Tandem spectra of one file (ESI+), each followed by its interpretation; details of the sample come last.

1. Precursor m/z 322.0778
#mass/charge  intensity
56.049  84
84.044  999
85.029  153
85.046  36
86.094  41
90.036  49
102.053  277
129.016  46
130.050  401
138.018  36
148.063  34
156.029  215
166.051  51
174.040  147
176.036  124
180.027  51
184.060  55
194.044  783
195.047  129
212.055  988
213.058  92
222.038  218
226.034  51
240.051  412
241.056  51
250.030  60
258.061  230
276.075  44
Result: Ion C11H16NO10+, likely [M+H]+ of C11H15NO10; structure open. Likely class: Carboxylic acids and derivatives. Observed at 169 s.
Peak formulas, by exact mass: m/z 56.049 C3H6N+; m/z 84.044 C4H6NO+; m/z 85.029 C4H5O2+; m/z 130.050 C5H8NO3+; m/z 156.029 C6H6NO4+; m/z 174.040 C6H8NO5+; m/z 184.060 C8H10NO4+; m/z 194.044 C9H8NO4+; m/z 212.055 C9H10NO5+; m/z 226.034 C9H8NO6+ loss of C2H8O4; m/z 240.051 C10H10NO6+ loss of CH6O4; m/z 258.061 C10H12NO7+ loss of CH2O2 + H2O
Candidates for C11H15NO10 [M+H]+, with the chance of each: O=C(O)CCC(NC(=O)CC(O)(CC(=O)O)C(=O)O)C(=O)O: 0.30; O=C(O)CCC(NC(=O)C(O)(CC(=O)O)CC(=O)O)C(=O)O: 0.23; NC(CCC(=O)O)C(=O)OC(CC(=O)O)(CC(=O)O)C(=O)O: 0.05; not listed: 0.42

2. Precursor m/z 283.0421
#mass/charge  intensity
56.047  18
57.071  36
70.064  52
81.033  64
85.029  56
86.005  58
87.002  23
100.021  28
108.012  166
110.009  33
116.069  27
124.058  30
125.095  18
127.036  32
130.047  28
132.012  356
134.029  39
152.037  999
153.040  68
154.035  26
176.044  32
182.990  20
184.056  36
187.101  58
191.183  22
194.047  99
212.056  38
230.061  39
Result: No confident match or formula. Observed at 179 s.

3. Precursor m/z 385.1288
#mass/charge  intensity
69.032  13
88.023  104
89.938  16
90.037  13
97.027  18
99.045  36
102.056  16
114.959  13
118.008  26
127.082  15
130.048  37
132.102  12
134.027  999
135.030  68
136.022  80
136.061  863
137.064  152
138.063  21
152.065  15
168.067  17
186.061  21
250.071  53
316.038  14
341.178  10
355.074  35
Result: Putatively S-adenosylhomocysteine (C14H20N6O5S, [M+H]+): Nc1ncnc2c1ncn2C1OC(CSCCC(N)C(=O)O)C(O)C1O. Class: Nucleosides, nucleotides, and analogues > 5-deoxyribonucleosides. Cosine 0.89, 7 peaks. Observed at 188 s.
Peak formulas, by exact mass: m/z 99.045 C5H7O2+; m/z 134.027 C4H8NO2S+ (*SCCC(N)C(=O)O); m/z 136.061 C5H6N5+ protonated adenine

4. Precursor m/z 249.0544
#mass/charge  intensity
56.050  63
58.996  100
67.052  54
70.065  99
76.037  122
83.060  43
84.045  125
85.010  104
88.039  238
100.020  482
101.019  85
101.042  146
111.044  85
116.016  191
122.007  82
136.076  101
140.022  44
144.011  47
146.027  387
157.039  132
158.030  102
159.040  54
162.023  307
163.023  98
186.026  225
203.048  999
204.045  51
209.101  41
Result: Ion C8H13N2O5S+, likely [M+H]+ of C8H12N2O5S; structure open. Likely class: Carboxylic acids and derivatives. Observed at 217 s.
Peak formulas, by exact mass: m/z 56.050 C3H6N+; m/z 70.065 C4H8N+; m/z 83.060 C4H7N2+; m/z 84.045 C4H6NO+; m/z 85.010 C4H5S+; m/z 88.039 C3H6NO2+; m/z 101.042 C5H9S+; m/z 111.044 C6H7O2+; m/z 116.016 C4H6NOS+; m/z 122.007 C6H4NS+; m/z 136.076 C8H10NO+; m/z 144.011 C5H6NO2S+; m/z 146.027 C5H8NO2S+; m/z 159.040 C5H7N2O4+ loss of C3H6OS; m/z 186.026 C6H6N2O5+•; m/z 203.048 C7H11N2O3S+ loss of CH2O2
Candidates for C8H12N2O5S [M+H]+, with the chance of each: CC1(C(=O)O)NC(C(=O)NCC(=O)O)CS1 (in silico): 0.17; O=C(O)CNC(=O)C1CSCC(C(=O)O)N1 (in silico): 0.03; not listed: 0.80

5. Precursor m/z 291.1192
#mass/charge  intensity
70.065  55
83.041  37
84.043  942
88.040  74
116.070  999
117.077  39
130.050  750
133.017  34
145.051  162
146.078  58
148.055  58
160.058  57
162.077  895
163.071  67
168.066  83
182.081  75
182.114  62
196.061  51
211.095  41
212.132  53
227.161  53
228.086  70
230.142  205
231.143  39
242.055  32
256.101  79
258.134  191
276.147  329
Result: Ion C11H19N2O7+, likely [M+H]+ of C11H18N2O7; structure open. Likely class: Carboxylic acids and derivatives. Observed at 227 s.
Peak formulas, by exact mass: m/z 70.065 C4H8N+; m/z 88.040 C3H6NO2+; m/z 116.070 C5H10NO2+; m/z 130.050 C5H8NO3+; m/z 162.077 C6H12NO4+; m/z 163.071 C5H11N2O4+; m/z 168.066 C8H10NO3+; m/z 182.081 C9H12NO3+; m/z 196.061 C9H10NO4+ loss of C2H9NO3; m/z 228.086 C10H14NO5+ loss of CH5NO2
Candidates for C11H18N2O7 [M+H]+, with the chance of each: COC(=O)CCC(NC(=O)CCC(N)C(=O)O)C(=O)O (in silico): 0.22; not listed: 0.78

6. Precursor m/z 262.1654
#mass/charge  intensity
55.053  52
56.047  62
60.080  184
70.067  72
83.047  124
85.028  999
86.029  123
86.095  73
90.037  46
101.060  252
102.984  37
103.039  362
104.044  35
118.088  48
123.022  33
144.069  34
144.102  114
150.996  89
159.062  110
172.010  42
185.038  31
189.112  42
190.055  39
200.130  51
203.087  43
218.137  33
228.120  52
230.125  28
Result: Fragments are those of a acylcarnitine. Mass fits CAR 5:0;O, C12H23NO5, as [M+H]+. Observed at 258 s.
Peak formulas, by exact mass: m/z 60.080 C3H10N+; m/z 85.028 C4H5O2+; m/z 101.060 C5H9O2+; m/z 103.039 C4H7O3+; m/z 144.102 C7H14NO2+; m/z 189.112 C9H17O4+ loss of C3H7NO

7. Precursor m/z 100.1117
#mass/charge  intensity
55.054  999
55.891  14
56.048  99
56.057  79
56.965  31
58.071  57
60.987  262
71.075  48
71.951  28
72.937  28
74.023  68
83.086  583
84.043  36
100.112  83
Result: The ion is C6H14N+. Observed at 262 s.
Peak formulas, by exact mass: m/z 55.054 C4H7+ loss of C2H7N; m/z 83.086 C6H11+ loss of NH3; m/z 100.112 C6H14N+ precursor

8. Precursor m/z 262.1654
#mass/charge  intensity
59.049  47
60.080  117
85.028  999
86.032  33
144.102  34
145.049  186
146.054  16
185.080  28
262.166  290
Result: Lipid: CAR 5:0;O (C12H23NO5, [M+H]+). Observed at 288 s.
Peak formulas, by exact mass: m/z 59.049 C3H7O+; m/z 60.080 C3H10N+; m/z 85.028 C4H5O2+; m/z 145.049 C6H9O4+; m/z 262.166 C12H24NO5+ precursor

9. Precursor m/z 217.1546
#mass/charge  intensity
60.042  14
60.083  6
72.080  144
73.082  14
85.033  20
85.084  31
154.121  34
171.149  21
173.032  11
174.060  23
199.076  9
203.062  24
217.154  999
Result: Ion C10H21N2O3+, likely [M+H]+ of C10H20N2O3; structure open. Likely class: Carboxylic acids and derivatives. Observed at 291 s.
Peak formulas, by exact mass: m/z 72.080 C4H10N+; m/z 171.149 C9H19N2O+ loss of CH2O2; m/z 217.154 C10H21N2O3+ precursor
Candidates for C10H20N2O3 [M+H]+, with the chance of each: Valylvaline, CC(C)C(N)C(=O)NC(C(=O)O)C(C)C: 0.31; 2-(2-aminopentanoylamino)-3-methylbutanoic acid, CCCC(N)C(=O)NC(C(=O)O)C(C)C: 0.06; not listed: 0.63

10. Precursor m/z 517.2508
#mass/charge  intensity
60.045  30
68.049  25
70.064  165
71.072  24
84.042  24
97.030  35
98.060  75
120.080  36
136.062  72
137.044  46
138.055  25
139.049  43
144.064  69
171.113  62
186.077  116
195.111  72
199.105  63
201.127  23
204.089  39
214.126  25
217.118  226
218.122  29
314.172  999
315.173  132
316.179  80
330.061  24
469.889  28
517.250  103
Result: Ion C22H37N4O10+, likely [M+H]+ of C22H36N4O10; structure open. Likely class: Polypeptides. Observed at 310 s.
Peak formulas, by exact mass: m/z 70.064 C4H8N+; m/z 98.060 C5H8NO+; m/z 137.044 C4H9O5+; m/z 171.113 C8H15N2O2+; m/z 217.118 C9H17N2O4+; m/z 314.172 C16H26O6+•; m/z 517.250 C22H37N4O10+ precursor
Candidates for C22H36N4O10 [M+H]+, with the chance of each: CC(=O)NC1C(OC(C)C(NC(=O)C2CCCN2C(=O)C2CCCN2)C(=O)O)OC(CO)C(O)C1O (in silico): 0.22; not listed: 0.78

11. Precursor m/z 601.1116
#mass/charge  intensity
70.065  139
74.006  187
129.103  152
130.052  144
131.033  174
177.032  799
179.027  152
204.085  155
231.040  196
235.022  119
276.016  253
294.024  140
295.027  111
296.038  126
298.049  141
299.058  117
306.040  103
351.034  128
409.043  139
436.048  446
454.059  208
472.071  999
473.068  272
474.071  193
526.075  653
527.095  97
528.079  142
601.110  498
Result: Formula only (level 4): ion C32H18FN6O4S+; adduct uncertain. Observed at 311 s.
Peak formulas, by exact mass: m/z 74.006 C2H4NS+; m/z 179.027 C8H7N2OS+; m/z 231.040 C11H7N2O4+; m/z 235.022 C12H8FO2S+; m/z 299.058 C14H8FN4O3+; m/z 527.095 C31H16FN4O2S+ loss of CH2N2O2; m/z 601.110 C32H18FN6O4S+ precursor

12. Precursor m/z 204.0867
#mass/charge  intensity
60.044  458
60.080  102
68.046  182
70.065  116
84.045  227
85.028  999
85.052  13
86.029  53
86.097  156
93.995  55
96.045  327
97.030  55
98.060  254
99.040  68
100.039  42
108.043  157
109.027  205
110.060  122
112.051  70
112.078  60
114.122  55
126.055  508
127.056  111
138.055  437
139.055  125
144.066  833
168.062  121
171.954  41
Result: The ion is C8H14NO5+. Likely class: Organooxygen compounds. Observed at 332 s.
Peak formulas, by exact mass: m/z 60.044 C2H6NO+; m/z 70.065 C4H8N+; m/z 84.045 C4H6NO+; m/z 85.028 C4H5O2+; m/z 86.097 C5H12N+; m/z 96.045 C5H6NO+; m/z 98.060 C5H8NO+; m/z 100.039 C4H6NO2+; m/z 110.060 C6H8NO+ loss of C2H6O4; m/z 126.055 C6H8NO2+ loss of C2H6O3; m/z 138.055 C7H8NO2+ loss of CH6O3; m/z 144.066 C6H10NO3+ loss of C2H4O2

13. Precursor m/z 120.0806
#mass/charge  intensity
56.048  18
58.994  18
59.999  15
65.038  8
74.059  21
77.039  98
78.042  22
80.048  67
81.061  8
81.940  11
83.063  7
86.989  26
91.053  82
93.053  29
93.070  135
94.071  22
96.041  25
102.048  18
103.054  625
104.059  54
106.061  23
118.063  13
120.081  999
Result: The ion is C8H10N+. Possibly formed in the source. Observed at 333 s.
Peak formulas, by exact mass: m/z 77.039 C6H5+ loss of C2H5N; m/z 93.070 C7H9+ loss of HCN; m/z 103.054 C8H7+ loss of NH3; m/z 120.081 C8H10N+ precursor

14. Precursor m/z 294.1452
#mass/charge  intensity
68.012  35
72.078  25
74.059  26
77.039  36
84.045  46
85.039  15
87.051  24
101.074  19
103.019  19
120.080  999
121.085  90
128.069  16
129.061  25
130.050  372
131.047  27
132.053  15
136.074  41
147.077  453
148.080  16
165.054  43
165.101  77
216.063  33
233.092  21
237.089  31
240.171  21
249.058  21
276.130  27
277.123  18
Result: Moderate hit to Phe-Gln, NC(=O)CCC(NC(=O)C(N)Cc1ccccc1)C(=O)O; C14H19N3O4 as [M+H]+. The formula is firmer than the structure. (Organic acids and derivatives > Carboxylic acids and derivatives). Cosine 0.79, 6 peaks. Observed at 335 s.
Peak formulas, by exact mass: m/z 84.045 C4H6NO+; m/z 120.080 C8H10N+; m/z 130.050 C5H8NO3+; m/z 147.077 C5H11N2O3+

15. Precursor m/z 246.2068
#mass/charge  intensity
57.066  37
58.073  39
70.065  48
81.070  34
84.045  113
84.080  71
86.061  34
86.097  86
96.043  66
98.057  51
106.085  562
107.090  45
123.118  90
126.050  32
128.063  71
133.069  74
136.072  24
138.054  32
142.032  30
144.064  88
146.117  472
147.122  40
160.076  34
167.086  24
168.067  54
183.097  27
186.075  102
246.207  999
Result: The ion is C13H28NO3+. Observed at 354 s.
Peak formulas, by exact mass: m/z 70.065 C4H8N+; m/z 81.070 C6H9+; m/z 84.045 C4H6NO+; m/z 84.080 C5H10N+; m/z 86.097 C5H12N+; m/z 96.043 C5H6NO+; m/z 106.085 C4H12NO2+; m/z 146.117 C7H16NO2+; m/z 246.207 C13H28NO3+ precursor

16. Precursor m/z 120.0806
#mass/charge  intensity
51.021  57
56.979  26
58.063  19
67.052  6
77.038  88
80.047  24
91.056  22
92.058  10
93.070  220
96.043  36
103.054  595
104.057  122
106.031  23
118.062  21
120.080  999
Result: The ion is C8H10N+. Possibly formed in the source. Observed at 364 s.
Peak formulas, by exact mass: m/z 77.038 C6H5+ loss of C2H5N; m/z 93.070 C7H9+ loss of HCN; m/z 103.054 C8H7+ loss of NH3; m/z 120.080 C8H10N+ precursor

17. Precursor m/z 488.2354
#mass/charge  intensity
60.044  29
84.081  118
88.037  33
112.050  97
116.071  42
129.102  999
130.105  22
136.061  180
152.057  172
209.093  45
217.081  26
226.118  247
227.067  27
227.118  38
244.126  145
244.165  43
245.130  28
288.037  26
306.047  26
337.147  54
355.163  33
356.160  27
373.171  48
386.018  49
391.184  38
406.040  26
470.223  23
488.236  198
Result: Ion C20H34N5O9+, likely [M+H]+ of C20H33N5O9; structure open. Likely class: Polypeptides. Observed at 364 s.
Peak formulas, by exact mass: m/z 84.081 C5H10N+; m/z 112.050 C4H6N3O+; m/z 116.071 C5H10NO2+; m/z 129.102 C6H13N2O+; m/z 152.057 C5H6N5O+; m/z 209.093 C10H13N2O3+; m/z 226.118 C10H16N3O3+; m/z 244.165 C11H22N3O3+; m/z 373.171 C15H25N4O7+; m/z 488.236 C20H34N5O9+ precursor
Candidates for C20H33N5O9 [M+H]+, with the chance of each: Ac-SDKP, CC(=O)NC(CO)C(=O)NC(CC(=O)O)C(=O)NC(CCCCN)C(=O)N1CCCC1C(=O)O: 0.50; NCCCCC(NC(=O)C(CC(=O)O)NC(=O)C(N)CCC(=O)O)C(=O)N1CCCC1C(=O)O (in silico): 0.06; not listed: 0.44

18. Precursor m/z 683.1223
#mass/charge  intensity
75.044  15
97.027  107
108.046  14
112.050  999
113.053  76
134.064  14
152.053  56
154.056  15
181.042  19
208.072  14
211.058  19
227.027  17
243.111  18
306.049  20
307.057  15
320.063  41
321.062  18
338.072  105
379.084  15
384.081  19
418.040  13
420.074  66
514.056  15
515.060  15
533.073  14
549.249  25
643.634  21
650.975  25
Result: Unknown. Observed at 366 s.

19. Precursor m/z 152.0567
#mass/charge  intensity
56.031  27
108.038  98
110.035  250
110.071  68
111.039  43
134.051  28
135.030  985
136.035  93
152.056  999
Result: The ion is C5H6N5O+. Observed at 375 s.
Peak formulas, by exact mass: m/z 110.035 C4H4N3O+ loss of CH2N2; m/z 135.030 C5H3N4O+ loss of NH3; m/z 152.056 C5H6N5O+ precursor

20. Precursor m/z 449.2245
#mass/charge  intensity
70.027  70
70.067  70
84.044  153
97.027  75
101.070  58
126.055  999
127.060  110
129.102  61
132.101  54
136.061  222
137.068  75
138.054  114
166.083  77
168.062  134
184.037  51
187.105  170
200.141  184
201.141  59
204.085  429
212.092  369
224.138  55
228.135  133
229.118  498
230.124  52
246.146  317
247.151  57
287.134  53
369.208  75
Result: Ion C18H33N4O9+, likely [M+H]+ of C18H32N4O9; structure open. Observed at 383 s.
Peak formulas, by exact mass: m/z 84.044 C4H6NO+; m/z 97.027 C5H5O2+; m/z 101.070 C4H9N2O+; m/z 126.055 C6H8NO2+; m/z 129.102 C6H13N2O+; m/z 136.061 C4H10NO4+; m/z 138.054 C5H6N4O+•; m/z 166.083 C4H12N3O4+; m/z 168.062 C3H10N3O5+; m/z 212.092 C10H14NO4+; m/z 229.118 C10H17N2O4+
Candidates for C18H32N4O9 [M+H]+, with the chance of each: CC(=O)NC1C(NC(=O)CC(N)C(=O)NC(CC(C)C)C(=O)O)OC(CO)C(O)C1O (in silico): 0.10; CCC(C)C(NC(=O)C(N)CC(=O)NC1OC(CO)C(O)C(O)C1NC(C)=O)C(=O)O (in silico): 0.03; not listed: 0.87

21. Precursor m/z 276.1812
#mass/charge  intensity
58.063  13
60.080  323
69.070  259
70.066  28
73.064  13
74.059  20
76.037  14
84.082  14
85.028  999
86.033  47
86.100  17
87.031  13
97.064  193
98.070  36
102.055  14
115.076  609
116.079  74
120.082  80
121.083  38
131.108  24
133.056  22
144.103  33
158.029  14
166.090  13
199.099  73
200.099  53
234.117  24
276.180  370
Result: Lipid: CAR 6:0;O (C13H25NO5, [M+H]+). Only the carbons, unsaturation and extra oxygens of the chain are known. Observed at 383 s.
Peak formulas, by exact mass: m/z 60.080 C3H10N+; m/z 69.070 C5H9+; m/z 85.028 C4H5O2+; m/z 97.064 C6H9O+; m/z 115.076 C6H11O2+; m/z 120.082 C8H10N+; m/z 276.180 C13H26NO5+ precursor

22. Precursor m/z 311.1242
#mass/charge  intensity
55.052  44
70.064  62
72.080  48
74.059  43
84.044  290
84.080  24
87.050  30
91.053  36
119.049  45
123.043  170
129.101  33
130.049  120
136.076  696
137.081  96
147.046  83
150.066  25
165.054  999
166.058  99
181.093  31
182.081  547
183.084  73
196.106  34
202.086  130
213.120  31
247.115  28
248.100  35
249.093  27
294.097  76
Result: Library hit: Glutamyltyrosine; C14H18N2O6; [M+H]+; NC(CCC(=O)NC(Cc1ccc(O)cc1)C(=O)O)C(=O)O. Class: Carboxylic acids and derivatives. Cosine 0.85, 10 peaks. Observed at 386 s.
Peak formulas, by exact mass: m/z 84.044 C4H6NO+; m/z 119.049 C8H7O+; m/z 123.043 C7H7O2+; m/z 130.049 C5H8NO3+ (*C(=O)CCC(N)C(=O)O); m/z 136.076 C8H10NO+ tyrosine immonium; m/z 165.054 C9H9O3+ (*C(Cc1ccc(O)cc1)C(=O)O); m/z 182.081 C9H12NO3+ (*NC(Cc1ccc(O)cc1)C(=O)O); m/z 202.086 C12H12NO2+; m/z 294.097 C14H16NO6+ loss of NH3

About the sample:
Instrument: 6545 Q-TOF LC/MS
Run type: pooled QC
Dataset: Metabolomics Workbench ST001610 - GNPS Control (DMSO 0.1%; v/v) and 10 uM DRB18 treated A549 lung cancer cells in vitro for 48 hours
